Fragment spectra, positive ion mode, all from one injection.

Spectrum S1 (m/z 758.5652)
strong (>30%): 184.073 [C5H15NO4P+] 758.562 [C42H81NO8P+ (precursor)]
medium (5-30%): 756.140
weak (<5%): 86.098 125.000 [C2H6O4P+] 184.858 184.959 185.064 185.167 496.338 [C24H51NO7P+]
Best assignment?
[M+H]+ of PC 34:2, C42H80NO8P (rule-based lipid annotation). It comes off at 6.5 min.

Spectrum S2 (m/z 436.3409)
strong (>30%): 149.023 [C8H5O3+] 391.283 [C24H39O4+] 436.340 [C26H46NO4+ (precursor)]
medium (5-30%): 167.033 [C8H7O4+] 209.081 [C11H13O4+] 279.160 [C16H23O4+]
weak (<5%): 71.088 191.070 [C11H11O3+]
Annotation?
Ion C26H46NO4+, likely [M+NH4]+ of C26H42O4; structure open. Likely class: Benzene and substituted derivatives. (p = 0.94). It comes off at 6.2 min.

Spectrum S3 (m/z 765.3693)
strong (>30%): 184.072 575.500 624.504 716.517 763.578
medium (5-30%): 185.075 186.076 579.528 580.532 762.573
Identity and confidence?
Unknown. It comes off at 6.4 min.

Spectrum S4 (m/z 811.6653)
strong (>30%): 811.654
medium (5-30%): 184.073 [C5H15NO4P+] 788.609 801.668 806.562
weak (<5%): 628.533 752.523 793.657 806.674 809.062
Which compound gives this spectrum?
[M+H]+ of SM 42:3;O2, C47H91N2O6P (rule-based lipid annotation). It comes off at 7.8 min.

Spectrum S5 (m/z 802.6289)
strong (>30%): 184.073 [C5H15NO4P+] 787.662 802.637 [C45H89NO8P+ (precursor)]
weak (<5%): 769.655 787.600
Identity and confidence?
phosphatidylcholine; PC 37:1; C45H88NO8P; [M+H]+. Only the total of carbons and double bonds is known. It comes off at 7.9 min.

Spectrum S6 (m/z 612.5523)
strong (>30%): 313.273 [C19H37O3+] 339.289 [C21H39O3+] 577.516 [C37H69O4+]
medium (5-30%): 595.526 [C37H71O5+] 612.553 [C37H74NO5+ (precursor)]
Best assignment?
[M+NH4]+ of DG 16:0_18:1, C37H70O5 (rule-based lipid annotation). It comes off at 8.0 min.

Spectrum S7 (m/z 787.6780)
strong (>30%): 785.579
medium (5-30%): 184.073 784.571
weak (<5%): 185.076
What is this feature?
No annotation. It comes off at 6.4 min.

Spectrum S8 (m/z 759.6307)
strong (>30%): 184.073 [C5H15NO4P+] 759.628 [C43H88N2O6P+ (precursor)]
medium (5-30%): 185.076
weak (<5%): 149.023 391.284 436.340
Best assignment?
SM 38:1;O2, C43H87N2O6P, [M+H]+; sphingomyelin by its class-specific fragments. It comes off at 7.8 min.

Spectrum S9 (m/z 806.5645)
strong (>30%): 184.073 [C5H15NO4P+] 806.563 [C46H81NO8P+ (precursor)]
medium (5-30%): 803.984
weak (<5%): 125.000 [C2H6O4P+] 184.960 496.338 755.599 802.589
What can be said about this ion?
phosphatidylcholine; PC 38:6; C46H80NO8P; [M+H]+. It comes off at 6.3 min.

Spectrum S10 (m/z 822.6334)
strong (>30%): 822.632 [C48H89NO7P+ (precursor)]
medium (5-30%): 184.073 [C5H15NO4P+] 579.532 [C37H71O4+]
weak (<5%): 720.554 764.603 [C46H85O6P+•] 819.997
Best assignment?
ether phosphatidylcholine; PC O-40:5; C48H88NO7P; [M+H]+. It comes off at 7.4 min.

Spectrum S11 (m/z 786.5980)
strong (>30%): 184.073 [C5H15NO4P+] 786.593 [C44H85NO8P+ (precursor)]
medium (5-30%): 784.080
weak (<5%): 86.098 125.000 [C2H6O4P+] 184.862 184.959 185.065 185.167 524.369 [C26H55NO7P+]
What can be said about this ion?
phosphatidylcholine; PC 36:2; C44H84NO8P; [M+H]+. It comes off at 7.0 min.

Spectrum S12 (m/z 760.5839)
strong (>30%): 184.073 [C5H15NO4P+] 760.577 [C42H83NO8P+ (precursor)]
medium (5-30%): 758.149
weak (<5%): 86.098 125.000 [C2H6O4P+] 184.858 184.959 185.065 185.167 496.337 [C24H51NO7P+]
What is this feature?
Fragments are those of a phosphatidylcholine. Mass fits PC 34:1, C42H82NO8P, as [M+H]+. It comes off at 6.9 min.

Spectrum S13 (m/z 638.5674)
strong (>30%): 339.289 [C21H39O3+] 603.533 [C39H71O4+] 638.570 [C39H76NO5+ (precursor)]
medium (5-30%): 577.517 [C37H69O4+] 617.509 621.542 [C39H73O5+]
Best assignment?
Head-group and chain ions give diacylglycerol: DG 18:1_18:1, C39H72O5, [M+NH4]+. It comes off at 8.1 min.

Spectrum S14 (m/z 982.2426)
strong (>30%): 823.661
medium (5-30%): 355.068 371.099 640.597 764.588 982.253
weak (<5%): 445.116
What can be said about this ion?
No annotation. It comes off at 8.3 min.

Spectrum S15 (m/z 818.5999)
strong (>30%): 818.603 [C48H85NO7P+ (precursor)]
medium (5-30%): 184.074 [C5H15NO4P+] 760.582 786.589
weak (<5%): 185.076
Annotation?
Lipid: PC O-40:7 (C48H84NO7P, [M+H]+). It comes off at 6.8 min.

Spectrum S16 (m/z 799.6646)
strong (>30%): 799.661 [C46H92N2O6P+ (precursor)]
medium (5-30%): 184.073 [C5H15NO4P+] 796.620
weak (<5%): 781.653
Which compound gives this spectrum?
Fragments are those of a sphingomyelin. Mass fits SM 41:2;O2, C46H91N2O6P, as [M+H]+. It comes off at 7.7 min.

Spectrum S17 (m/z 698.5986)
strong (>30%): 369.350 [C27H45+] 644.590 645.539 698.606 [C45H80NO4+ (precursor)]
medium (5-30%): 295.225 [C18H31O3+] 604.597 605.547 [C39H73O4+] 630.612 645.592 663.566 [C45H75O3+]
Which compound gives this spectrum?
Ion C45H80NO4+, likely [M+NH4]+ of C45H76O4; structure open. Likely class: Steroids and steroid derivatives. (p = 0.91). It comes off at 8.6 min.

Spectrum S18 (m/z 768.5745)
strong (>30%): 579.533 [C37H71O4+]
medium (5-30%): 623.501 [C34H72O7P+] 759.569 764.530 768.574 [C40H83NO10P+ (precursor)]
weak (<5%): 184.073 751.545 [C40H80O10P+] 760.569
Best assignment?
phosphatidylglycerol (or its isomer BMP); PG 34:0; C40H79O10P; [M+NH4]+. It comes off at 6.4 min.

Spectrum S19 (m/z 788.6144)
strong (>30%): 184.073 [C5H15NO4P+] 788.611 [C44H87NO8P+ (precursor)]
medium (5-30%): 773.647
weak (<5%): 786.086
Identity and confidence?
Lipid: PC 36:1 (C44H86NO8P, [M+H]+). It comes off at 7.8 min.

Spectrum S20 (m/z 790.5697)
strong (>30%): 746.565 790.570 [C46H81NO7P+ (precursor)]
medium (5-30%): 184.073 [C5H15NO4P+]
weak (<5%): 605.546 649.515
Annotation?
[M+H]+ of PC O-38:7, C46H80NO7P (rule-based lipid annotation). Only the total of carbons and double bonds is known. It comes off at 6.6 min.

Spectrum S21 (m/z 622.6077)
strong (>30%): 264.268 [C18H34N+] 604.601 [C40H78NO2+]
medium (5-30%): 282.277 [C18H36NO+] 579.532 586.589 [C40H76NO+] 619.523 622.610 [C40H80NO3+ (precursor)]
weak (<5%): 252.267
Best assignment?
ceramide; Cer 18:1;O2/22:0; C40H79NO3; [M+H]+. Double-bond positions are not determined. It comes off at 8.5 min.

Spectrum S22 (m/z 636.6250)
strong (>30%): 264.268 [C18H34N+] 618.615 [C41H80NO2+]
medium (5-30%): 600.605 [C41H78NO+] 636.626 [C41H82NO3+ (precursor)]
weak (<5%): 250.252 [C17H32N+] 282.279 [C18H36NO+]
What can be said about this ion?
ceramide; Cer 18:1;O2/23:0; C41H81NO3; [M+H]+. Double-bond positions are not determined. It comes off at 8.7 min.

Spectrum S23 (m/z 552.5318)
strong (>30%): 264.268 [C18H34N+] 534.521 [C35H68NO2+]
medium (5-30%): 252.268 [C17H34N+] 282.279 [C18H36NO+] 516.512 [C35H66NO+] 552.533 [C35H70NO3+ (precursor)]
weak (<5%): 504.512 [C34H66NO+]
Which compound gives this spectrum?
ceramide; Cer 18:1;O2/17:0; C35H69NO3; [M+H]+. It comes off at 7.1 min.

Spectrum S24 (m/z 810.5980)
strong (>30%): 184.073 [C5H15NO4P+] 810.595 [C46H85NO8P+ (precursor)]
medium (5-30%): 808.001
weak (<5%): 125.000 [C2H6O4P+] 184.960 185.067 185.167 524.369 [C26H55NO7P+]
What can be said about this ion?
Lipid: PC 38:4 (C46H84NO8P, [M+H]+). It comes off at 7.0 min.

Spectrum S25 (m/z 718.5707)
strong (>30%): 184.073 [C5H15NO4P+] 718.572 [C40H81NO7P+ (precursor)]
medium (5-30%): 264.268 [C18H34N+] 534.522 [C35H68NO2+]
weak (<5%): 252.268 [C17H34N+] 282.278 [C18H36NO+] 516.511 [C35H66NO+] 552.533 577.515 [C37H69O4+]
Best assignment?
Level 3: PC O-32:1 | C40H80NO7P | [M+H]+. Only the total of carbons and double bonds is known. It comes off at 7.1 min.

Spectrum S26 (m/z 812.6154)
strong (>30%): 184.073 [C5H15NO4P+] 812.610 [C46H87NO8P+ (precursor)]
medium (5-30%): 810.012
weak (<5%): 125.000 184.960 185.073 524.369 794.600 [C46H85NO7P+]
Best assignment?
PC 38:3, C46H86NO8P, [M+H]+; phosphatidylcholine by its class-specific fragments. It comes off at 7.4 min.

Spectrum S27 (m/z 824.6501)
strong (>30%): 816.687 824.648 [C48H91NO7P+ (precursor)]
medium (5-30%): 184.073 [C5H15NO4P+] 813.677
Annotation?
[M+H]+ of PC O-40:4, C48H90NO7P (rule-based lipid annotation). Sum composition; the individual chains are not resolved. It comes off at 8.1 min.

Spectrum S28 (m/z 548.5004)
strong (>30%): 149.059 [C9H9O2+] 167.070 [C9H11O3+] 391.281 419.350 [C27H47O3+] 475.412 [C31H55O3+] 548.501 [C35H66NO3+ (precursor)]
medium (5-30%): 149.023 163.112 [C11H15O+] 279.157 531.472
What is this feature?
Ion formula C35H66NO3+; adduct and structure open. Likely class: Fatty Acyls. (p = 1.00). It comes off at 8.4 min.

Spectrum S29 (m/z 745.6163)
strong (>30%): 184.073 [C5H15NO4P+] 604.536
medium (5-30%): 361.273 [C23H37O3+] 603.532 738.540
weak (<5%): 185.076 378.275 [C19H41NO4P+]
Which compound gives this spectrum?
Fragments are those of a sphingomyelin. Mass fits SM 37:1;O2, C42H85N2O6P, as [M+H]+. It comes off at 7.0 min.

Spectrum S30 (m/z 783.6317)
strong (>30%): 184.074 [C5H15NO4P+] 763.591
medium (5-30%): 185.076 600.503 724.494
Identity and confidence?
Fragments are those of a sphingomyelin. Mass fits SM 40:3;O2, C45H87N2O6P, as [M+H]+. It comes off at 6.9 min.

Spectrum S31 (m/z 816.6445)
strong (>30%): 184.073 [C5H15NO4P+] 813.678
medium (5-30%): 185.075
weak (<5%): 795.668
What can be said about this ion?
Level 3: PC 38:1 | C46H90NO8P | [M+H]+. It comes off at 8.1 min.

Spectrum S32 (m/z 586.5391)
strong (>30%): 313.273 [C19H37O3+] 551.501 [C35H67O4+]
medium (5-30%): 586.535 [C35H72NO5+ (precursor)]
Identity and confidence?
Level 3: DG 16:0_16:0 | C35H68O5 | [M+NH4]+. It comes off at 8.0 min.

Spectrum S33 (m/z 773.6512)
strong (>30%): 773.646 [C44H90N2O6P+ (precursor)]
medium (5-30%): 184.073 [C5H15NO4P+] 641.509
weak (<5%): 601.516 607.388 615.491 663.449 708.508
What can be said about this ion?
[M+H]+ of SM 39:1;O2, C44H89N2O6P (rule-based lipid annotation). Sum composition; the individual chains are not resolved. It comes off at 7.8 min.

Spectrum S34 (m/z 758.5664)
strong (>30%): 758.565 [C42H81NO8P+ (precursor)]
medium (5-30%): 184.073 [C5H15NO4P+] 680.661 703.562 [C40H80O7P+] 706.677
weak (<5%): 299.062 503.105 680.579 735.565 735.728
Which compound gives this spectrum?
PC 34:2, C42H80NO8P, [M+H]+; phosphatidylcholine by its class-specific fragments. It comes off at 8.5 min.

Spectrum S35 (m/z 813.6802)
strong (>30%): 184.072 [C5H15NO4P+] 813.675 [C47H94N2O6P+ (precursor)]
medium (5-30%): 809.642
weak (<5%): 626.580 643.522 750.572 795.668 [C47H92N2O5P+] 811.069
Annotation?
Level 3: SM 42:2;O2 | C47H93N2O6P | [M+H]+. It comes off at 8.1 min.

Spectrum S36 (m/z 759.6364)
strong (>30%): 184.073 [C5H15NO4P+] 759.631 [C43H88N2O6P+ (precursor)]
medium (5-30%): 741.624 [C43H86N2O5P+] 746.602
weak (<5%): 125.000 757.204
Which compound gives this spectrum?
SM 38:1;O2, C43H87N2O6P, [M+H]+; sphingomyelin by its class-specific fragments. It comes off at 7.4 min.

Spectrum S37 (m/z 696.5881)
strong (>30%): 369.351 [C27H45+] 682.595 687.550
medium (5-30%): 293.211 [C18H29O3+] 311.220 [C18H31O4+] 383.316 [C23H43O4+] 409.331 [C25H45O4+] 577.517 [C37H69O4+] 679.562 [C45H75O4+] 696.588 [C45H78NO4+ (precursor)]
What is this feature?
Ion C45H78NO4+, likely [M+NH4]+ of C45H74O4; structure open. Likely class: Steroids and steroid derivatives. (p = 0.97). It comes off at 8.9 min.

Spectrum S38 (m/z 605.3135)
strong (>30%): 605.312 [C33H51O6P2+ (precursor)]
medium (5-30%): 223.052 [C11H12O3P+] 271.205 [C19H27O+] 279.115 335.177 [C19H28O3P+]
weak (<5%): 215.143 [C15H19O+] 297.125 343.085 493.188 549.251
Identity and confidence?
Neutral formula C33H50O6P2 ([M+H]+); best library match Bis (2,4-di-tert-butylphenyl) pentaerythritol diphosphite, SMILES O1CC2(COP1Oc1ccc(C(C)(C)C)cc1C(C)(C)C)COP(Oc1ccc(C(C)(C)C)cc1C(C)(C)C)OC2. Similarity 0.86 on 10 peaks. It comes off at 7.5 min.

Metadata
This injection: run type: pooled QC
Title: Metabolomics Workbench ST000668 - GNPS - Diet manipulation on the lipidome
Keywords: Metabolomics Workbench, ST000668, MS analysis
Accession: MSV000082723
